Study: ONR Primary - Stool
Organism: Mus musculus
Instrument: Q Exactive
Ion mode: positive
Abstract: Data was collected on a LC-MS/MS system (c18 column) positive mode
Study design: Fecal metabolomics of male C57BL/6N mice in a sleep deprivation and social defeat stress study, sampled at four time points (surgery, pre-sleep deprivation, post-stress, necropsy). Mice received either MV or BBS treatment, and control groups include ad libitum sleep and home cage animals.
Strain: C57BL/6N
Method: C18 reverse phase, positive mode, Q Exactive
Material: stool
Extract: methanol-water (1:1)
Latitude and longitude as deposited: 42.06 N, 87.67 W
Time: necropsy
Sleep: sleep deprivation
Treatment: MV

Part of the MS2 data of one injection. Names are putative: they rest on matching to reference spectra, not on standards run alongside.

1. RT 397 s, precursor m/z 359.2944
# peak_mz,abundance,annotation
67.0546,133,C5H7+
81.0700,514,C6H9+
93.0700,273,C7H9+
95.0854,585,C7H11+
107.0856,410,C8H11+
109.1012,442,C8H13+
119.0856,125,C9H11+
121.1011,1000,C9H13+
123.1168,188,C9H15+
133.1011,152,C10H13+
135.1166,588,C10H15+
147.1165,170,C11H15+
149.1327,517,C11H17+
161.1324,129,C12H17+
163.1479,268,C12H19+
177.1274,138,C12H17O+
177.1641,146,C13H21+
189.1642,143,C14H21+
195.1380,159,C12H19O2+
317.2087,209,
318.2119,77,
359.2950,693,precursor
-> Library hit: Lithocholic acid; C24H40O3; [M+H-H2O]+; CC(CCC(=O)O)C1CCC2C3CCC4CC(O)CCC4(C)C3CCC12C.

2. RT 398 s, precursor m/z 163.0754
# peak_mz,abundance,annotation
72.9374,156,
79.0545,148,C6H7+ (C4H4O2 lost)
81.0700,191,C6H9+ (C4H2O2 lost)
82.0139,63,
83.0858,58,
90.9476,47,
91.0542,72,C7H7+ (C3H4O2 lost)
93.0699,247,C7H9+ (C3H2O2 lost)
95.0855,184,
100.0243,551,
105.0336,1000,C7H5O+ (C3H6O lost)
107.0856,593,C8H11+ (C2O2 lost)
113.9637,637,
118.0350,146,
120.0890,52,
121.1013,342,
121.9568,48,
131.9743,262,
135.1165,139,
139.9821,48,
145.1022,51,
163.0757,353,precursor
-> C10H11O2+; most likely C10H10O2 as [M+H]+. No structure assigned. Estimated probability 0.90.
Ranked candidates for C10H10O2 [M+H]+: Allyl benzoate, C=CCOC(=O)c1ccccc1, p=0.47; 5-methylidene-4-oxatricyclo[5.2.1.02,6]dec-8-en-3-one, C=C1OC(=O)C2C3C=CC(C3)C12, p=0.07; Benzoylacetone, CC(=O)CC(=O)c1ccccc1, p=0.07; something else, p=0.39

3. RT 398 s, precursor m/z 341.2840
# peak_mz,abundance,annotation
67.0548,105,C5H7+
81.0701,273,C6H9+
93.0697,83,C7H9+
95.0855,365,C7H11+
107.0854,121,C8H11+
109.1012,127,C8H13+
119.0860,100,C9H11+
121.1014,264,C9H13+
135.1165,123,C10H15+
147.1167,118,C11H15+
149.1324,100,C11H17+
153.9105,73,
159.1168,79,C12H15+
161.1327,135,C12H17+
187.1484,294,C14H19+
191.8294,77,
213.1646,152,C16H21+
227.1793,133,C17H23+
303.7908,75,
323.2732,973,C24H35+ (H2O lost)
324.2762,121,
341.2842,1000,precursor
-> Ion formula C24H37O+; adduct and structure open. Estimated probability 1.00.

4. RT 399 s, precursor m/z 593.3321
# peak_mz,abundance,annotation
180.1018,514,C10H14NO2+
301.1541,1000,C17H21N2O3+
302.1584,109,
-> Ion formula C33H45N4O6+; adduct and structure open. Estimated probability 1.00.

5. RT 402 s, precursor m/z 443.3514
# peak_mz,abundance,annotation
69.0703,110,C5H9+
78.0369,44,
81.0700,74,C6H9+
83.0859,124,C6H11+
85.0286,89,C4H5O2+
95.0854,99,C7H11+
96.9694,44,
97.1010,56,C7H13+
105.0696,53,C8H9+
107.0858,79,C8H11+
109.1014,108,C8H13+
120.9888,51,
121.1013,68,C9H13+
137.1327,62,C10H17+
149.0961,231,C10H13O+
164.1513,51,
165.0914,1000,C10H13O2+
327.1064,51,
425.3358,56,
443.3527,102,precursor
-> Ion formula C29H47O3+; adduct and structure open. Estimated probability 0.98.
Ranked candidates for C29H46O3 [M+H]+: CC(C)=CCCC(C)=CCCC(C)=CCCC(C)(O)CCc1c(C)c(O)c(C)c(C)c1O, p=0.28; CC(=CCCC1(C)CCc2c(C)c(O)c(C)c(C)c2O1)CCC=C(C)CCCC(C)CO (in silico), p=0.03; something else, p=0.69
